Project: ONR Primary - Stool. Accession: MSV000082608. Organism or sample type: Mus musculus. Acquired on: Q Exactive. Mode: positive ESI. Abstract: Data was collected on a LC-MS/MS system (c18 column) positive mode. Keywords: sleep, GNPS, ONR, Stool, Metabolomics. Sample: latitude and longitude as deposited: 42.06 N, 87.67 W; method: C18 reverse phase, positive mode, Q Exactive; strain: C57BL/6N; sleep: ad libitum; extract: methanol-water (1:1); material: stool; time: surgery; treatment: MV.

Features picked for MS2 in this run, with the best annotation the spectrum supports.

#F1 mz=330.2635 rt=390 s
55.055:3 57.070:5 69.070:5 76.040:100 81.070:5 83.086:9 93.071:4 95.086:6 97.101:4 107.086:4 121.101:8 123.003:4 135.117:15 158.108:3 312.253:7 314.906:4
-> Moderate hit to 3-hydroxyhexadecanoyl glycine, CCCCCCCCCCCCCC(O)CC(=O)NCC(=O)O; C18H35NO4 as [M+H]+. The formula is firmer than the structure. The spectrum does not place double bonds or branches.
Fragment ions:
- 312.253 = C18H34NO3+ loss of H2O
- 135.117 = C10H15+
- 121.101 = C9H13+
- 107.086 = C8H11+
- 97.101 = C7H13+
- 95.086 = C7H11+
- 93.071 = C7H9+
- 83.086 = C6H11+
- 81.070 = C6H9+
- 76.040 = C2H6NO2+
- 69.070 = C5H9+
- 57.070 = C4H9+
- 55.055 = C4H7+

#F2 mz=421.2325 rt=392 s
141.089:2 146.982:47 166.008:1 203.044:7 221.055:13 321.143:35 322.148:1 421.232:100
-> Ion C18H39NaO7P+, likely [M+Na]+ of C18H39O7P; structure open. (p = 1.00).
Fragment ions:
- 421.232 = precursor
- 321.143 = C12H27NaO6P+
- 221.055 = C6H15NaO5P+
- 203.044 = C6H13NaO4P+
- 146.982 = C2H5NaO4P+
Possible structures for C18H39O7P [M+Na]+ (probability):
- Tri(butoxyethyl)phosphate, CCCCOCCOP(=O)(OCCOCCCC)OCCOCCCC 17%
- none of these 83%

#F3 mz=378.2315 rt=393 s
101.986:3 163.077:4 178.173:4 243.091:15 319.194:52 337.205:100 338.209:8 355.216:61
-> Unknown.

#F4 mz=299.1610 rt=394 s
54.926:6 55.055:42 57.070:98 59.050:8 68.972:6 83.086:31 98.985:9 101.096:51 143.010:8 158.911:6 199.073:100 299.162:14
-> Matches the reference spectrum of Bis(2-butoxyethyl) hydrogen phosphate. Formula C12H27O6P, ion [M+H]+, structure CCCCOCCOP(=O)(O)OCCOCCCC.
Fragment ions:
- 299.162 = precursor
- 199.073 = C6H16O5P+
- 143.010 = C2H8O5P+
- 101.096 = C6H13O+
- 98.985 = H4O4P+
- 83.086 = C6H11+
- 59.050 = C3H7O+
- 57.070 = C4H9+
- 55.055 = C4H7+

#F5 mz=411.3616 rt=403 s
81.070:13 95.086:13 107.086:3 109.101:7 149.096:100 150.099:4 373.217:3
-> The ion is C29H47O+. Likely class: Prenol lipids. (p = 0.92).
Fragment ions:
- 149.096 = C10H13O+
- 109.101 = C8H13+
- 95.086 = C7H11+
- 81.070 = C6H9+

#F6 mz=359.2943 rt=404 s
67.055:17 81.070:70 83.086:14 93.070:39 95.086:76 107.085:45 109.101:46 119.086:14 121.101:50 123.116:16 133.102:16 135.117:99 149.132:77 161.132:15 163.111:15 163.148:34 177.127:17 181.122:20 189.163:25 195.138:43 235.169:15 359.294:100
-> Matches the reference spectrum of Lithocholic acid. Formula C24H40O3, ion [M+H-H2O]+, structure CC(CCC(=O)O)C1CCC2C3CCC4CC(O)CCC4(C)C3CCC12C. A positional isomer or stereoisomer could give the same spectrum.
Fragment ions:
- 359.294 = precursor
- 235.169 = C15H23O2+
- 195.138 = C12H19O2+
- 189.163 = C14H21+
- 181.122 = C11H17O2+
- 177.127 = C12H17O+
- 163.148 = C12H19+
- 163.111 = C11H15O+
- 161.132 = C12H17+
- 149.132 = C11H17+
- 135.117 = C10H15+
- 133.102 = C10H13+
- 123.116 = C9H15+
- 121.101 = C9H13+
- 119.086 = C9H11+
- 109.101 = C8H13+
- 107.085 = C8H11+
- 95.086 = C7H11+
- 93.070 = C7H9+
- 83.086 = C6H11+
- 81.070 = C6H9+
- 67.055 = C5H7+

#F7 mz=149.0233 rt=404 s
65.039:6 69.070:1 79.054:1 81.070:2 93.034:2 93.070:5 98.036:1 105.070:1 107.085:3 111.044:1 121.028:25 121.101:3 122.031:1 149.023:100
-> The ion is C8H5O3+. (p = 1.00).
Fragment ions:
- 149.023 = precursor
- 121.028 = C7H5O2+ loss of CO
- 93.034 = C6H5O+ loss of C2O2
- 65.039 = C5H5+ loss of C3O3

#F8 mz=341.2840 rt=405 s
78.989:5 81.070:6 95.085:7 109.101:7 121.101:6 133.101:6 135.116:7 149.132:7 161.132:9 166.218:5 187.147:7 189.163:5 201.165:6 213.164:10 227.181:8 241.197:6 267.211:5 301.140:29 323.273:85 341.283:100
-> The ion is C24H37O+. (p = 0.99).
Fragment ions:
- 341.283 = precursor
- 323.273 = C24H35+ loss of H2O
- 267.211 = C20H27+ loss of C4H10O
- 213.164 = C16H21+
- 201.165 = C15H21+
- 189.163 = C14H21+
- 187.147 = C14H19+
- 161.132 = C12H17+
- 149.132 = C11H17+
- 135.116 = C10H15+
- 133.101 = C10H13+
- 121.101 = C9H13+
- 109.101 = C8H13+
- 95.085 = C7H11+
- 81.070 = C6H9+
Possible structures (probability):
- C#CCC(C)C1CCC2C3CC=C4CC(O)CCC4(C)C3CCC12C as [M+H]+ 6%
- CC(CCCO)C1CCC2C3C(=O)CC4CC(O)CCC4(C)C3CCC12C as [M+H-2H2O]+ 6%
- Lithocholic acid, CC(CCC(=O)O)C1CCC2C3CCC4CC(O)CCC4(C)C3CCC12C as [M+H-2H2O]+ 5%
- none of these 83%

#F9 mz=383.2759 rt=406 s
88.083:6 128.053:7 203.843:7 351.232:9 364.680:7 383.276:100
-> Unknown.

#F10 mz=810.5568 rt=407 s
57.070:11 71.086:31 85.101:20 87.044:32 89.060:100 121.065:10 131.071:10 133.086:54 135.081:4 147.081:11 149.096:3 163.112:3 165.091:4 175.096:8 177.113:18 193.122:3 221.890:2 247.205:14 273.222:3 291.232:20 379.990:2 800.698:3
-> Ion C41H80NO14+, likely [M+NH4]+ of C41H76O14; structure open. Likely class: Phenol ethers. (p = 0.94).
Fragment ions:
- 291.232 = C19H31O2+
- 247.205 = C17H27O+
- 177.113 = C8H17O4+
- 175.096 = C8H15O4+
- 165.091 = C10H13O2+
- 147.081 = C10H11O+
- 133.086 = C6H13O3+
- 131.071 = C6H11O3+
- 121.065 = C8H9O+
- 89.060 = C4H9O2+
- 87.044 = C4H7O2+
- 85.101 = C6H13+
- 71.086 = C5H11+
- 57.070 = C4H9+
Possible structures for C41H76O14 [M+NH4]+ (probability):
- CCCCCCCCCc1ccc(OCCOCCOCCOCCOCCOCCOCCOCCOCCOCCOCCOCCOCCO)cc1 46%
- CCCCCCC(C)(C)c1ccc(OCCOCCOCCOCCOCCOCCOCCOCCOCCOCCOCCOCCOCCO)cc1 7%
- CCC(C)CCC(CC)c1ccc(OCCOCCOCCOCCOCCOCCOCCOCCOCCOCCOCCOCCOCCO)cc1 5%
- CCCCCC(C)(CC)c1ccc(OCCOCCOCCOCCOCCOCCOCCOCCOCCOCCOCCOCCOCCO)cc1 4%
- none of these 38%

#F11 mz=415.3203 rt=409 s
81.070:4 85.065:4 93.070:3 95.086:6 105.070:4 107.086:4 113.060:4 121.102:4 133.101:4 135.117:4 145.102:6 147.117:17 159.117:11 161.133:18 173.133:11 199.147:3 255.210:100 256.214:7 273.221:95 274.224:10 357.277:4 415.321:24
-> The ion is C27H43O3+. (p = 1.00).
Fragment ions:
- 415.321 = precursor
- 273.221 = C19H29O+
- 255.210 = C19H27+
- 173.133 = C13H17+
- 161.133 = C12H17+
- 159.117 = C12H15+
- 147.117 = C11H15+
- 145.102 = C11H13+
- 133.101 = C10H13+
- 121.102 = C9H13+
- 107.086 = C8H11+
- 105.070 = C8H9+
- 95.086 = C7H11+
- 81.070 = C6H9+

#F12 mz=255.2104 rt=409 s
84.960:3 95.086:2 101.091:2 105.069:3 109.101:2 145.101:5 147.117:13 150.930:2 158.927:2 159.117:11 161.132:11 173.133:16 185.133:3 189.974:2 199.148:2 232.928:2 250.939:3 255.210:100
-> The ion is C19H27+. (p = 1.00).
Fragment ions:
- 255.210 = precursor
- 199.148 = C15H19+ loss of C4H8
- 185.133 = C14H17+ loss of C5H10
- 173.133 = C13H17+ loss of C6H10
- 161.132 = C12H17+ loss of C7H10
- 159.117 = C12H15+ loss of C7H12
- 147.117 = C11H15+
- 145.101 = C11H13+
- 109.101 = C8H13+
- 105.069 = C8H9+
- 95.086 = C7H11+

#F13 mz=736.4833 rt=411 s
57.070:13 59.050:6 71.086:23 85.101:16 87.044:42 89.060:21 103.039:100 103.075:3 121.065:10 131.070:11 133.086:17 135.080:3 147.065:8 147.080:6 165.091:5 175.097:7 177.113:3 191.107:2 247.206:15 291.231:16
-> Ion C37H70NO13+, likely [M+NH4]+ of C37H66O13; structure open. (p = 1.00).
Fragment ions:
- 291.231 = C19H31O2+
- 247.206 = C17H27O+
- 175.097 = C8H15O4+
- 165.091 = C10H13O2+
- 147.080 = C10H11O+
- 147.065 = C6H11O4+
- 133.086 = C6H13O3+
- 131.070 = C6H11O3+
- 121.065 = C8H9O+
- 103.039 = C4H7O3+
- 89.060 = C4H9O2+
- 87.044 = C4H7O2+
- 85.101 = C6H13+
- 71.086 = C5H11+
- 59.050 = C3H7O+
- 57.070 = C4H9+
Possible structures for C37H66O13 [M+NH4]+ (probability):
- CCCCCCCCCc1ccc(OCCOCCOCCOCCOCCOCCOCCOCCOCCOCCOCC(=O)O)cc1 45%
- CCC(C)CCC(CC)c1ccc(OCCOCCOCCOCCOCCOCCOCCOCCOCCOCCOCC(=O)O)cc1 7%
- none of these 48%

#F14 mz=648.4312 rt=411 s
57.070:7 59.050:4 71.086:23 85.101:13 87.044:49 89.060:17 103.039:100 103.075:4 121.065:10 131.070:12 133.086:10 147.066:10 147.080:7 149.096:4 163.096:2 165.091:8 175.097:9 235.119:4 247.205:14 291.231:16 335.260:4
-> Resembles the [M+NH4]+ spectrum of Nonoxynol-9 (CCCCCCCCCc1ccc(OCCOCCOCCOCCOCCOCCOCCOCCOCCO)cc1, m/z 634.4525); the precursor differs by +O -H2. Formula C33H58O11, [M+NH4]+. Probably CH2 oxidized to a carbonyl; the site is not known. The scaffold is a hypothesis.
Fragment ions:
- 335.260 = C21H35O3+
- 291.231 = C19H31O2+
- 247.205 = C17H27O+
- 235.119 = C10H19O6+
- 175.097 = C8H15O4+
- 165.091 = C10H13O2+
- 149.096 = C10H13O+
- 147.080 = C10H11O+
- 147.066 = C6H11O4+
- 133.086 = C6H13O3+
- 131.070 = C6H11O3+
- 121.065 = C8H9O+
- 103.039 = C4H7O3+
- 89.060 = C4H9O2+
- 87.044 = C4H7O2+
- 85.101 = C6H13+
- 71.086 = C5H11+
- 57.070 = C4H9+

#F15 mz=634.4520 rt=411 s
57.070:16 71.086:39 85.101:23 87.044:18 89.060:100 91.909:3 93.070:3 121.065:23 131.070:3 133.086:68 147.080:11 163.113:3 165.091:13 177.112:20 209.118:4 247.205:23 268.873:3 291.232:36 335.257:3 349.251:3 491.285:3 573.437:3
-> Neutral formula C33H60O10 ([M+NH4]+); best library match Nonoxynol-9, SMILES CCCCCCCCCc1ccc(OCCOCCOCCOCCOCCOCCOCCOCCOCCO)cc1. A positional isomer or stereoisomer could give the same spectrum.
Fragment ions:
- 491.285 = C24H43O10+
- 335.257 = C21H35O3+
- 291.232 = C19H31O2+
- 247.205 = C17H27O+
- 209.118 = C12H17O3+
- 177.112 = C8H17O4+
- 165.091 = C10H13O2+
- 147.080 = C10H11O+
- 133.086 = C6H13O3+
- 131.070 = C6H11O3+
- 121.065 = C8H9O+
- 93.070 = C7H9+
- 89.060 = C4H9O2+
- 87.044 = C4H7O2+
- 85.101 = C6H13+
- 71.086 = C5H11+
- 57.070 = C4H9+

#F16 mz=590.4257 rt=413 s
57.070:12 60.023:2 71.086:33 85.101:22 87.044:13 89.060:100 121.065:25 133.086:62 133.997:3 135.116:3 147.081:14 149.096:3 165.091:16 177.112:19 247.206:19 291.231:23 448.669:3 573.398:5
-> Ion C31H60NO9+, likely [M+NH4]+ of C31H56O9; structure open. (p = 0.98).
Fragment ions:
- 573.398 = C31H57O9+ loss of NH3
- 291.231 = C19H31O2+
- 247.206 = C17H27O+
- 165.091 = C10H13O2+
- 147.081 = C10H11O+
- 121.065 = C8H9O+
- 87.044 = C4H7O2+
- 85.101 = C6H13+
- 71.086 = C5H11+
- 57.070 = C4H9+
Possible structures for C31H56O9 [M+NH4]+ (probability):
- CCCCCCCCCc1ccc(OCCOCCOCCOCCOCCOCCOCCOCCO)cc1 42%
- CCCCCCC(C)(C)c1ccc(OCCOCCOCCOCCOCCOCCOCCOCCO)cc1 7%
- CCC(C)CCC(CC)c1ccc(OCCOCCOCCOCCOCCOCCOCCOCCO)cc1 3%
- none of these 48%

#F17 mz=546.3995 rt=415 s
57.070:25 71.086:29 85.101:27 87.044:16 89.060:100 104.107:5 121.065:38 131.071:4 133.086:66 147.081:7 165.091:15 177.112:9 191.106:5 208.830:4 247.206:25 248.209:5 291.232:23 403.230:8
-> Ion C29H56NO8+, likely [M+NH4]+ of C29H52O8; structure open. (p = 0.98).
Fragment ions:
- 291.232 = C19H31O2+
- 247.206 = C17H27O+
- 191.106 = C12H15O2+
- 165.091 = C10H13O2+
- 147.081 = C10H11O+
- 131.071 = C6H11O3+
- 121.065 = C8H9O+
- 87.044 = C4H7O2+
- 85.101 = C6H13+
- 71.086 = C5H11+
- 57.070 = C4H9+
Possible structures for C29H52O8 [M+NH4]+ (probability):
- CCCCCCCCCc1ccc(OCCOCCOCCOCCOCCOCCOCCO)cc1 49%
- CCCCCCC(C)(C)c1ccc(OCCOCCOCCOCCOCCOCCOCCO)cc1 6%
- CCC(C)CCC(CC)c1ccc(OCCOCCOCCOCCOCCOCCOCCO)cc1 5%
- CC(C)CCCCCCc1ccc(OCCOCCOCCOCCOCCOCCOCCO)cc1 3%
- none of these 37%

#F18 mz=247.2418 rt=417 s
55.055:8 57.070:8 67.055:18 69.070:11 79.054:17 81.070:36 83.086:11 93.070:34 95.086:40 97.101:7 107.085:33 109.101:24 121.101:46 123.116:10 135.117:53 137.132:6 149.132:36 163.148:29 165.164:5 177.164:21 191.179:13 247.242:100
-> The ion is C18H31+. (p = 1.00).
Fragment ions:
- 247.242 = precursor
- 191.179 = C14H23+ loss of C4H8
- 177.164 = C13H21+ loss of C5H10
- 165.164 = C12H21+ loss of C6H10
- 163.148 = C12H19+ loss of C6H12
- 149.132 = C11H17+ loss of C7H14
- 137.132 = C10H17+
- 135.117 = C10H15+
- 123.116 = C9H15+
- 121.101 = C9H13+
- 109.101 = C8H13+
- 107.085 = C8H11+
- 97.101 = C7H13+
- 95.086 = C7H11+
- 93.070 = C7H9+
- 83.086 = C6H11+
- 81.070 = C6H9+
- 79.054 = C6H7+
- 69.070 = C5H9+
- 67.055 = C5H7+
- 57.070 = C4H9+
- 55.055 = C4H7+

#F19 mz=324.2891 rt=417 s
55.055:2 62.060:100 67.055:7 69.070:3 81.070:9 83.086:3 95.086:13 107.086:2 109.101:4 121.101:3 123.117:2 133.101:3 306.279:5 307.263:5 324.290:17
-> [M+H]+ of NAE 18:2, C20H37NO2. (p = 0.99).
Fragment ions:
- 324.290 = precursor
- 307.263 = C20H35O2+ loss of NH3
- 306.279 = C20H36NO+ loss of H2O
- 109.101 = C8H13+
- 95.086 = C7H11+
- 81.070 = C6H9+
- 67.055 = C5H7+
- 62.060 = C2H8NO+

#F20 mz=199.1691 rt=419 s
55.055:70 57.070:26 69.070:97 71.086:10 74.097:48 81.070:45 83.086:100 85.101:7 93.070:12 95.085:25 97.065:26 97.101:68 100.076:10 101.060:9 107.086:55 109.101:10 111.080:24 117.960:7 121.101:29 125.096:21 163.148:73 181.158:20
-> The ion is C12H23O2+. (p = 1.00).
Fragment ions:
- 181.158 = C12H21O+ loss of H2O
- 163.148 = C12H19+ loss of 2 H2O
- 125.096 = C8H13O+ loss of C4H10O
- 121.101 = C9H13+ loss of C3H10O2
- 111.080 = C7H11O+ loss of C5H12O
- 109.101 = C8H13+ loss of C4H10O2
- 107.086 = C8H11+ loss of C4H12O2
- 101.060 = C5H9O2+ loss of C7H14
- 97.101 = C7H13+
- 97.065 = C6H9O+
- 95.085 = C7H11+
- 93.070 = C7H9+
- 85.101 = C6H13+
- 83.086 = C6H11+
- 81.070 = C6H9+
- 71.086 = C5H11+
- 69.070 = C5H9+
- 57.070 = C4H9+
- 55.055 = C4H7+
Possible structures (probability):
- 5-Dodecanolide, CCCCCCCC1CCCC(=O)O1 as [M+H]+ 30%
- 3-hydroxylauric acid, CCCCCCCCCC(O)CC(=O)O as [M+H-H2O]+ 3%
- none of these 67%

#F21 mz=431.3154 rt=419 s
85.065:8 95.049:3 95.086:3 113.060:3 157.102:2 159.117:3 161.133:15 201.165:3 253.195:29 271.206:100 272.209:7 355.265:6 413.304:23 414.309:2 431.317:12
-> The ion is C27H43O4+. (p = 1.00).
Fragment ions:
- 431.317 = precursor
- 413.304 = C27H41O3+ loss of H2O
- 271.206 = C19H27O+
- 253.195 = C19H25+
- 161.133 = C12H17+
- 85.065 = C5H9O+

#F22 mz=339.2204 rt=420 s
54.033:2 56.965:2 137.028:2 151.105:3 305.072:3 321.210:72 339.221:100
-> No confident match or formula.

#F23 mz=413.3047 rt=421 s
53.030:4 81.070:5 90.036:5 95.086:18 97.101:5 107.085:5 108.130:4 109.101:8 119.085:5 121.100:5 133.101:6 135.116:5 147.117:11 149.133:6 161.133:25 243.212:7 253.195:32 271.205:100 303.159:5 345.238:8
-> The ion is C27H41O3+. (p = 1.00).
Fragment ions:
- 271.205 = C19H27O+
- 253.195 = C19H25+
- 243.212 = C18H27+
- 161.133 = C12H17+
- 149.133 = C11H17+
- 147.117 = C11H15+
- 135.116 = C10H15+
- 133.101 = C10H13+
- 121.100 = C9H13+
- 119.085 = C9H11+
- 109.101 = C8H13+
- 107.085 = C8H11+
- 97.101 = C7H13+
- 95.086 = C7H11+
- 81.070 = C6H9+
Possible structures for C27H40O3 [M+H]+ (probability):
- C=C1CCC2(OC1)OC1CC3C4CC=C5CCCC(O)C5(C)C4CCC3(C)C1C2C 7%
- C=C1CCC2(OC1)OC1CC3C4CCC5CC(=O)CCC5(C)C4CCC3(C)C1C2C (in silico) 6%
- C=C1CCC2(OC1)OC1CC3C4CC(=O)C5CCCCC5(C)C4CCC3(C)C1C2C 3%
- none of these 84%

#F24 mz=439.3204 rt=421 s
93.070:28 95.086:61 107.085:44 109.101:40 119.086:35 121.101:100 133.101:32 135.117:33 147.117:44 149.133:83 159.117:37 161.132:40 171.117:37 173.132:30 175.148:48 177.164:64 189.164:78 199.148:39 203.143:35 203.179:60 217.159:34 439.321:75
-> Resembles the [M+H-H2O]+ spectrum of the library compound (CC(=CCCC(C)C1CCC2(C)C3=CCC4C(C)(C)C(=O)CCC4(C)C3CCC12C)C(=O)O, m/z 437.3414); the precursor differs by +O -CH2. That gives C29H43O3+. The scaffold is a hypothesis.
Fragment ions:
- 439.321 = precursor
- 217.159 = C15H21O+
- 203.179 = C15H23+
- 203.143 = C14H19O+
- 189.164 = C14H21+
- 175.148 = C13H19+
- 173.132 = C13H17+
- 171.117 = C13H15+
- 161.132 = C12H17+
- 159.117 = C12H15+
- 149.133 = C11H17+
- 147.117 = C11H15+
- 135.117 = C10H15+
- 133.101 = C10H13+
- 121.101 = C9H13+
- 119.086 = C9H11+
- 109.101 = C8H13+
- 107.085 = C8H11+
- 95.086 = C7H11+
- 93.070 = C7H9+

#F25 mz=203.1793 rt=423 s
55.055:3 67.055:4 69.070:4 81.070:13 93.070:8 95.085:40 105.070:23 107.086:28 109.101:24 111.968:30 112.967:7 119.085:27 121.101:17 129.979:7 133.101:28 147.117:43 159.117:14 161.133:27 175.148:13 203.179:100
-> The ion is C15H23+. (p = 1.00).
Fragment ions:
- 203.179 = precursor
- 175.148 = C13H19+ loss of C2H4
- 161.133 = C12H17+ loss of C3H6
- 159.117 = C12H15+ loss of C3H8
- 147.117 = C11H15+ loss of C4H8
- 133.101 = C10H13+ loss of C5H10
- 121.101 = C9H13+ loss of C6H10
- 119.085 = C9H11+ loss of C6H12
- 109.101 = C8H13+ loss of C7H10
- 107.086 = C8H11+ loss of C7H12
- 105.070 = C8H9+ loss of C7H14
- 95.085 = C7H11+
- 93.070 = C7H9+
- 81.070 = C6H9+
- 69.070 = C5H9+
- 67.055 = C5H7+
- 55.055 = C4H7+
